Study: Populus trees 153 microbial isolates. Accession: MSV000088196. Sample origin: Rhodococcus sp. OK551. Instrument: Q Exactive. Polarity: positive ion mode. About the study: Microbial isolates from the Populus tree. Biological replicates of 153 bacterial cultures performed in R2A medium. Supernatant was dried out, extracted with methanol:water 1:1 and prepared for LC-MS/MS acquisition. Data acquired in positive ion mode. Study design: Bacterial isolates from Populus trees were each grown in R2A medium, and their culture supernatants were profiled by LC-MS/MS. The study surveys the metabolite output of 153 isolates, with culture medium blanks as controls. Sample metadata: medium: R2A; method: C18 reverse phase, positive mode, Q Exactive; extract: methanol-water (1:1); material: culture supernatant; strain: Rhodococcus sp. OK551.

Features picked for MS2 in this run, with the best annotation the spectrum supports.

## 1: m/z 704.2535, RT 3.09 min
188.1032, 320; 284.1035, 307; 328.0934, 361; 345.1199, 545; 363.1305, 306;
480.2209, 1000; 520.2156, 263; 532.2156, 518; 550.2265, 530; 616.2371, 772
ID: Not annotated.

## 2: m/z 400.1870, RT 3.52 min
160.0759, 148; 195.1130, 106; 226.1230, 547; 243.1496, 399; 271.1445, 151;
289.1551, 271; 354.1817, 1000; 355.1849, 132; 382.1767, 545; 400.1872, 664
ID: Ion C21H26N3O5+, likely [M+H]+ of C21H25N3O5; structure open. Likely class: Carboxylic acids and derivatives.
Annotated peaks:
m/z 400.1872 C21H26N3O5+ precursor
m/z 382.1767 C21H24N3O4+ (H2O lost)
m/z 354.1817 C20H24N3O3+ (CH2O2 lost)
m/z 289.1551 C16H21N2O3+
m/z 271.1445 C16H19N2O2+
m/z 243.1496 C15H19N2O+
m/z 226.1230 C15H16NO+
m/z 195.1130 C10H15N2O2+
m/z 160.0759 C10H10NO+

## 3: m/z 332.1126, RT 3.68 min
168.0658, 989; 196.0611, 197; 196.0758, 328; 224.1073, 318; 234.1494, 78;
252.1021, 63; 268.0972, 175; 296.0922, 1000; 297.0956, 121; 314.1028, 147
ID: Ion C17H18NO6+, likely [M+H]+ of C17H17NO6; structure open.
Annotated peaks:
m/z 314.1028 C17H16NO5+ (H2O lost)
m/z 296.0922 C17H14NO4+ (2 H2O lost)
m/z 268.0972 C16H14NO3+ (CH2O2 + H2O lost)
m/z 252.1021 C16H14NO2+ (CH4O4 lost)
m/z 224.1073 C15H14NO+
m/z 196.0758 C13H10NO+
m/z 196.0611 C9H10NO4+
m/z 168.0658 C8H10NO3+

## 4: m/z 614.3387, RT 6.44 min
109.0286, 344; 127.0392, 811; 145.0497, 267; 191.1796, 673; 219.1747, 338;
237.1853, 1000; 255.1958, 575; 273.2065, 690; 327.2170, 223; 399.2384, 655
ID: Ion C27H52NO14+, likely [M+NH4]+ of C27H48O14; structure open.
Annotated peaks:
m/z 327.2170 C18H31O5+
m/z 273.2065 C15H29O4+
m/z 255.1958 C15H27O3+
m/z 237.1853 C15H25O2+
m/z 219.1747 C15H23O+
m/z 191.1796 C14H23+
m/z 145.0497 C6H9O4+
m/z 127.0392 C6H7O3+
m/z 109.0286 C6H5O2+
